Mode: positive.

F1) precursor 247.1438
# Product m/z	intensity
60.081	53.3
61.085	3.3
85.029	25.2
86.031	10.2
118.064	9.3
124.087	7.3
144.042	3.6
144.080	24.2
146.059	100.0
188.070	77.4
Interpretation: [M+H]+, C14H18N2O2, C[N+](C)(C)C(Cc1c[nH]c2ccccc12)C(=O)[O-], Hypaphorine [level 2]. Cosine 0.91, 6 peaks. tR 6.7 min.
Annotated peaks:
  m/z 60.081 C3H10N+ protonated trimethylamine
  m/z 118.064 C8H8N+ loss of C6H11NO2
  m/z 144.080 C10H10N+ loss of C4H9NO2
  m/z 146.059 C9H8NO+ loss of C5H11NO
  m/z 188.070 C11H10NO2+ loss of C3H9N

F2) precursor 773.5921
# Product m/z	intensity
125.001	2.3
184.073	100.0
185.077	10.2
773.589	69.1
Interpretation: Not annotated. tR 4.8 min.

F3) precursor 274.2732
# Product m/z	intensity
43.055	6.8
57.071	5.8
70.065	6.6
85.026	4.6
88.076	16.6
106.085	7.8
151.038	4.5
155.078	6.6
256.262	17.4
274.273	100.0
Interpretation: Ion formula C16H36NO2+; adduct and structure open. Confidence 1.00. tR 8.7 min.
Annotated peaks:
  m/z 43.055 C3H7+
  m/z 57.071 C4H9+
  m/z 70.065 C4H8N+
  m/z 88.076 C4H10NO+ loss of C12H26O
  m/z 106.085 C4H12NO2+ loss of C12H24
  m/z 256.262 C16H34NO+ loss of H2O
  m/z 274.273 C16H36NO2+ precursor
Candidates, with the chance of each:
  Palmitic acid, CCCCCCCCCCCCCCCC(=O)O as [M+NH4]+ 0.30
  Lauryldiethanolamine, CCCCCCCCCCCCN(CCO)CCO as [M+H]+ 0.30
  other 0.40

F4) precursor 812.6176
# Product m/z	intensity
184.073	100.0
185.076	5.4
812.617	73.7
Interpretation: Lipid PC 38:3 (C46H86NO8P, [M+H]+); chains and positions are not fixed. Confidence 0.99. tR 4.9 min.
Annotated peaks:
  m/z 184.073 C5H15NO4P+
  m/z 812.617 C46H87NO8P+ precursor

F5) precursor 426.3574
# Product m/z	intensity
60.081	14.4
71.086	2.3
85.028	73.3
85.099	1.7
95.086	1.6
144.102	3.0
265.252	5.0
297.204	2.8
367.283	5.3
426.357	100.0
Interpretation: Ion formula C25H48NO4+; adduct and structure open. Class: Fatty Acyls. Confidence 1.00. tR 3.2 min.
Annotated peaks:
  m/z 60.081 C3H10N+
  m/z 85.028 C4H5O2+
  m/z 144.102 C7H14NO2+
  m/z 265.252 C18H33O+ loss of C7H15NO3
  m/z 367.283 C22H39O4+ loss of C3H9N
  m/z 426.357 C25H48NO4+ precursor

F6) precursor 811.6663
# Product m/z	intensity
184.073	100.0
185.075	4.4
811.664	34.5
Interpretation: Lipid SM 42:3;O2 (C47H91N2O6P, [M+H]+); chains and positions are not fixed. Confidence 0.94. tR 6.2 min.
Annotated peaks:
  m/z 184.073 C5H15NO4P+
  m/z 811.664 C47H92N2O6P+ precursor

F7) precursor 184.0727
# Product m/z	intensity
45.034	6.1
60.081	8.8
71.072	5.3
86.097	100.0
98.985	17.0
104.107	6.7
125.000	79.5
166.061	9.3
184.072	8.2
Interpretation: Ion formula C5H15NO4P+; adduct and structure open. Possibly formed in the source. Confidence 1.00. tR 4.4 min.
Annotated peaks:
  m/z 45.034 C2H5O+ loss of C3H10NO3P
  m/z 60.081 C3H10N+ loss of C2H5O4P
  m/z 86.097 C5H12N+ loss of H3PO4
  m/z 98.985 H4O4P+ loss of C5H11N
  m/z 104.107 C5H14NO+ loss of HPO3
  m/z 125.000 C2H6O4P+ loss of C3H9N
  m/z 184.072 C5H15NO4P+ precursor

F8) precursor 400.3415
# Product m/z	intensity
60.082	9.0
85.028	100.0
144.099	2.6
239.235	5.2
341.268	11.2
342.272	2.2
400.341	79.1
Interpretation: Ion formula C23H46NO4+; adduct and structure open. Confidence 1.00. tR 3.4 min.
Annotated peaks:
  m/z 60.082 C3H10N+
  m/z 85.028 C4H5O2+
  m/z 341.268 C20H37O4+ loss of C3H9N
  m/z 400.341 C23H46NO4+ precursor

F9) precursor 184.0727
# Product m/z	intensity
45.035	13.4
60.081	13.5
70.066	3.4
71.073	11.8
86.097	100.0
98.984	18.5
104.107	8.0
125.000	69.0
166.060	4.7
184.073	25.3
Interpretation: Ion formula C5H15NO4P+; adduct and structure open. Possibly formed in the source. Confidence 1.00. tR 3.1 min.
Annotated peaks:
  m/z 60.081 C3H10N+ loss of C2H5O4P
  m/z 86.097 C5H12N+ loss of H3PO4
  m/z 98.984 H4O4P+ loss of C5H11N
  m/z 104.107 C5H14NO+ loss of HPO3
  m/z 125.000 C2H6O4P+ loss of C3H9N
  m/z 184.073 C5H15NO4P+ precursor

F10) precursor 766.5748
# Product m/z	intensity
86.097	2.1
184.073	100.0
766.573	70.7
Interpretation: Ion formula C44H81NO7P+; adduct and structure open. Class: Glycerophospholipids. Confidence 0.98. tR 4.2 min.
Annotated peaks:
  m/z 184.073 C5H15NO4P+
  m/z 766.573 C44H81NO7P+ precursor

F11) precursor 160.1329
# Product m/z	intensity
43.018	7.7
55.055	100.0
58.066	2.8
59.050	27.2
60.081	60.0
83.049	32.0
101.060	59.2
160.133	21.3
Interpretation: Ion formula C8H18NO2+; adduct and structure open. Confidence 1.00. tR 8.0 min.
Annotated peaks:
  m/z 43.018 C2H3O+ loss of C6H15NO
  m/z 55.055 C4H7+ loss of C4H11NO2
  m/z 59.050 C3H7O+ loss of C5H11NO
  m/z 60.081 C3H10N+ loss of C5H8O2
  m/z 83.049 C5H7O+ loss of C3H11NO
  m/z 101.060 C5H9O2+ loss of C3H9N
  m/z 160.133 C8H18NO2+ precursor

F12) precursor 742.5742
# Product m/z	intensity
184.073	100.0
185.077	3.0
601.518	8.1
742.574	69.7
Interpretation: [M+H]+ of PC O-34:3, C42H80NO7P (rule-based lipid annotation). tR 2.7 min.
Annotated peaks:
  m/z 184.073 C5H15NO4P+
  m/z 601.518 C39H69O4+ loss of C3H12NO3P
  m/z 742.574 C42H81NO7P+ precursor

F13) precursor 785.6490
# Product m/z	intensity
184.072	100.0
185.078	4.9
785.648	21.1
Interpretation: Fragments are those of a sphingomyelin. Mass fits SM 40:2;O2, C45H89N2O6P, as [M+H]+. Sum composition; the individual chains are not resolved. tR 9.1 min.
Annotated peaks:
  m/z 184.072 C5H15NO4P+
  m/z 785.648 C45H90N2O6P+ precursor

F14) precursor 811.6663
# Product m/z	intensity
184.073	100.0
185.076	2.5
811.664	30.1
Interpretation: Fragments are those of a sphingomyelin. Mass fits SM 42:3;O2, C47H91N2O6P, as [M+H]+. tR 8.7 min.
Annotated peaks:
  m/z 184.073 C5H15NO4P+
  m/z 811.664 C47H92N2O6P+ precursor

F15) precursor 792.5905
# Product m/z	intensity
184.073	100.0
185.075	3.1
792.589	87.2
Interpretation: [M+H]+ of PC O-38:6, C46H82NO7P (rule-based lipid annotation). tR 4.2 min.
Annotated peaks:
  m/z 184.073 C5H15NO4P+
  m/z 792.589 C46H83NO7P+ precursor

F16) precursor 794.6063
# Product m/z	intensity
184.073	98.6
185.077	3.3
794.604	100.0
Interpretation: Lipid: PC O-38:5 (C46H84NO7P, [M+H]+). Only the total of carbons and double bonds is known. tR 3.7 min.
Annotated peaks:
  m/z 184.073 C5H15NO4P+
  m/z 794.604 C46H85NO7P+ precursor

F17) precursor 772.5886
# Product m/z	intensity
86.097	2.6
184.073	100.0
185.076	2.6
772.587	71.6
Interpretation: Ion C43H83NO8P+, likely [M+H]+ of C43H82NO8P; structure open. Confidence 0.99. tR 4.9 min.
Annotated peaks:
  m/z 184.073 C5H15NO4P+
  m/z 772.587 C43H83NO8P+ precursor

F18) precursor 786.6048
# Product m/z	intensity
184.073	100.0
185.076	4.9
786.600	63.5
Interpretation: Ion formula C44H85NO8P+; adduct and structure open. Class: Glycerophospholipids. Confidence 0.99. tR 7.3 min.
Annotated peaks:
  m/z 184.073 C5H15NO4P+
  m/z 786.600 C44H85NO8P+ precursor

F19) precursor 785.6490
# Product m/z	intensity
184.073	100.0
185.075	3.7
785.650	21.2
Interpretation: Lipid SM 40:2;O2 (C45H89N2O6P, [M+H]+); chains and positions are not fixed. Confidence 0.96. tR 6.3 min.
Annotated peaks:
  m/z 184.073 C5H15NO4P+
  m/z 785.650 C45H90N2O6P+ precursor

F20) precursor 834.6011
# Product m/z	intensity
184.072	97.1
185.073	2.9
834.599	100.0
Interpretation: Lipid PC 40:6 (C48H84NO8P, [M+H]+); chains and positions are not fixed. Confidence 0.98. tR 3.6 min.
Annotated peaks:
  m/z 184.072 C5H15NO4P+
  m/z 834.599 C48H85NO8P+ precursor

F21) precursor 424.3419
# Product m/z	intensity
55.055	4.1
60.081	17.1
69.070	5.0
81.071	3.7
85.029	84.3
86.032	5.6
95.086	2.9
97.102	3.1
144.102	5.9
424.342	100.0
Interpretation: Ion formula C25H46NO4+; adduct and structure open. Class: Fatty Acyls. Confidence 1.00. tR 3.2 min.
Annotated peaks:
  m/z 55.055 C4H7+
  m/z 60.081 C3H10N+
  m/z 69.070 C5H9+
  m/z 81.071 C6H9+
  m/z 85.029 C4H5O2+
  m/z 144.102 C7H14NO2+
  m/z 424.342 C25H46NO4+ precursor

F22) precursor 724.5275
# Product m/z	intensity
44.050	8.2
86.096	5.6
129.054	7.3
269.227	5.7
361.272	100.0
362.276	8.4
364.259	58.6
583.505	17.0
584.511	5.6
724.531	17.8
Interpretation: Ion C41H75NO7P+, likely [M+H]+ of C41H74NO7P; structure open. Confidence 0.96. tR 5.9 min.
Annotated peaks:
  m/z 44.050 C2H6N+
  m/z 86.096 C5H12N+
  m/z 129.054 C6H9O3+
  m/z 269.227 C20H29+
  m/z 361.272 C23H37O3+
  m/z 364.259 C18H39NO4P+
  m/z 583.505 C39H67O3+ loss of C2H8NO4P
  m/z 724.531 C41H75NO7P+ precursor

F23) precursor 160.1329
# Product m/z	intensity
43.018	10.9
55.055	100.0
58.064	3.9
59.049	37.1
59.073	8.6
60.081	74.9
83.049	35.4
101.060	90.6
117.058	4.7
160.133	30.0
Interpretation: Ion formula C8H18NO2+; adduct and structure open. Confidence 1.00. tR 7.5 min.
Annotated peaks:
  m/z 43.018 C2H3O+ loss of C6H15NO
  m/z 55.055 C4H7+ loss of C4H11NO2
  m/z 59.049 C3H7O+ loss of C5H11NO
  m/z 60.081 C3H10N+ loss of C5H8O2
  m/z 83.049 C5H7O+ loss of C3H11NO
  m/z 101.060 C5H9O2+ loss of C3H9N
  m/z 160.133 C8H18NO2+ precursor

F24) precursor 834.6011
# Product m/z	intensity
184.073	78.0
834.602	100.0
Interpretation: Lipid PC 40:6 (C48H84NO8P, [M+H]+); chains and positions are not fixed. Confidence 0.98. tR 4.2 min.
Annotated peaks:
  m/z 184.073 C5H15NO4P+
  m/z 834.602 C48H85NO8P+ precursor

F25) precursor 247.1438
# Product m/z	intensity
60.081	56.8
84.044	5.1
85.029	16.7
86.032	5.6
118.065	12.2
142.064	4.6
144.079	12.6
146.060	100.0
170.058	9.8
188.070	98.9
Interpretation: C14H18N2O2, seen as [M+H]+. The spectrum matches Hypaphorine, C[N+](C)(C)C(Cc1c[nH]c2ccccc12)C(=O)[O-] (MSI level 2). Belongs to Organic acids and derivatives > Carboxylic acids and derivatives. tR 6.1 min.
Annotated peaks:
  m/z 60.081 C3H10N+ protonated trimethylamine
  m/z 118.065 C8H8N+ loss of C6H11NO2
  m/z 142.064 C10H8N+ loss of C4H11NO2
  m/z 146.060 C9H8NO+ loss of C5H11NO
  m/z 188.070 C11H10NO2+ loss of C3H9N

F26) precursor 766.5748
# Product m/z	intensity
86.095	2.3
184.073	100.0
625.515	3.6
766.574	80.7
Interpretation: Ion formula C44H81NO7P+; adduct and structure open. Class: Glycerophospholipids. Confidence 0.98. tR 3.6 min.
Annotated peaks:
  m/z 184.073 C5H15NO4P+
  m/z 766.574 C44H81NO7P+ precursor

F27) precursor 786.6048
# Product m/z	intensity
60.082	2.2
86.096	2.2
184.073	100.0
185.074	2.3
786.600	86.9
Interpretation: Ion formula C44H85NO8P+; adduct and structure open. Class: Glycerophospholipids. Confidence 1.00. tR 8.2 min.
Annotated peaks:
  m/z 184.073 C5H15NO4P+
  m/z 786.600 C44H85NO8P+ precursor

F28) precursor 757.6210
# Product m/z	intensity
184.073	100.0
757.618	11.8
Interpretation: Lipid SM 38:2;O2 (C43H85N2O6P, [M+H]+); chains and positions are not fixed. Confidence 0.93. tR 6.7 min.
Annotated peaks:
  m/z 184.073 C5H15NO4P+
  m/z 757.618 C43H86N2O6P+ precursor

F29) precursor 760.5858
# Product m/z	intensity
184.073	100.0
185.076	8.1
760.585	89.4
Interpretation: Ion C42H83NO8P+, likely [M+H]+ of C42H82NO8P; structure open. Class: Glycerophospholipids. Confidence 0.98. tR 4.0 min.
Annotated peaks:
  m/z 184.073 C5H15NO4P+
  m/z 760.585 C42H83NO8P+ precursor

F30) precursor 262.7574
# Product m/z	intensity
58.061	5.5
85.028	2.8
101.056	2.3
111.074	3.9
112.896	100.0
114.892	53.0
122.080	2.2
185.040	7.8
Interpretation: No annotation. tR 9.5 min.

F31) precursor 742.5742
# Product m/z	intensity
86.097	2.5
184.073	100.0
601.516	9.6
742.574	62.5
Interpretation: ether phosphatidylcholine; PC O-34:3; C42H80NO7P; [M+H]+. Sum composition; the individual chains are not resolved. tR 3.0 min.
Annotated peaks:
  m/z 184.073 C5H15NO4P+
  m/z 601.516 C39H69O4+ loss of C3H12NO3P
  m/z 742.574 C42H81NO7P+ precursor

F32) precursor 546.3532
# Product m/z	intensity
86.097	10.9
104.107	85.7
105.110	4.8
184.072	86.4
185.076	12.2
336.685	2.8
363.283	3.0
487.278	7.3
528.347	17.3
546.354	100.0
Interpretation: Ion C28H53NO7P+, likely [M+H]+ of C28H52NO7P; structure open. Class: Glycerophospholipids. Confidence 0.97. tR 8.4 min.
Annotated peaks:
  m/z 86.097 C5H12N+
  m/z 104.107 C5H14NO+
  m/z 184.072 C5H15NO4P+
  m/z 528.347 C28H51NO6P+ loss of H2O
  m/z 546.354 C28H53NO7P+ precursor

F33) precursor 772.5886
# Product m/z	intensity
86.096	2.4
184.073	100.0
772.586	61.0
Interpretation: Ion C43H83NO8P+, likely [M+H]+ of C43H82NO8P; structure open. Class: Glycerophospholipids. Confidence 0.99. tR 3.0 min.
Annotated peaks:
  m/z 184.073 C5H15NO4P+
  m/z 772.586 C43H83NO8P+ precursor

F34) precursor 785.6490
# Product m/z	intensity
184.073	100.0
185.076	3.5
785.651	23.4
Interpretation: Lipid SM 40:2;O2 (C45H89N2O6P, [M+H]+); chains and positions are not fixed. Confidence 0.92. tR 7.1 min.
Annotated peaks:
  m/z 184.073 C5H15NO4P+
  m/z 785.651 C45H90N2O6P+ precursor

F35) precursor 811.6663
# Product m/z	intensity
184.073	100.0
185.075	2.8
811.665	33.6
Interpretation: Lipid SM 42:3;O2 (C47H91N2O6P, [M+H]+); chains and positions are not fixed. Confidence 1.00. tR 6.9 min.
Annotated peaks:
  m/z 184.073 C5H15NO4P+
  m/z 811.665 C47H92N2O6P+ precursor

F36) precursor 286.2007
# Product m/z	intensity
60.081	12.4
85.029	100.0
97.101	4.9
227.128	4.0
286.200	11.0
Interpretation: Ion formula C15H28NO4+; adduct and structure open. Class: Fatty Acyls. Confidence 1.00. tR 5.4 min.
Annotated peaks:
  m/z 60.081 C3H10N+
  m/z 85.029 C4H5O2+
  m/z 97.101 C7H13+ loss of C8H15NO4
  m/z 227.128 C12H19O4+ loss of C3H9N
  m/z 286.200 C15H28NO4+ precursor

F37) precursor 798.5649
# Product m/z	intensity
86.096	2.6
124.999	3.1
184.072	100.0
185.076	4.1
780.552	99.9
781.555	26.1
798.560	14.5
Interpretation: Lipid PC 36:4;O (C44H80NO9P, [M+H]+); chains and positions are not fixed. Confidence 0.94. tR 5.6 min.
Annotated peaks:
  m/z 184.072 C5H15NO4P+
  m/z 780.552 C44H79NO8P+ loss of H2O
  m/z 798.560 C44H81NO9P+ precursor

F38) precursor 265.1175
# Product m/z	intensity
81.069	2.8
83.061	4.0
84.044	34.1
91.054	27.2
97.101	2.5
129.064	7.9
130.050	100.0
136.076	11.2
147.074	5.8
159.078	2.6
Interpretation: Level 2: Phenylacetylglutamine | C13H16N2O4 | [M+H]+ | N=C(O)CCC(N=C(O)Cc1ccccc1)C(=O)O. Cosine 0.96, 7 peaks. tR 7.8 min.
Annotated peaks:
  m/z 83.061 C4H7N2+ loss of C9H10O4
  m/z 84.044 C4H6NO+ loss of C9H11NO3
  m/z 91.054 C7H7+ benzyl/tropylium
  m/z 130.050 C5H8NO3+ loss of C8H9NO
  m/z 136.076 C8H10NO+ loss of C5H7NO3

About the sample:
Sample origin: Homo sapiens
Acquired on: 6545 Q-TOF LC/MS
Sample: dose: 20 uL injection
Title: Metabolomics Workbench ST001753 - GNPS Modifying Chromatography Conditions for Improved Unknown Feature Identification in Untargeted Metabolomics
Keywords: GNPS
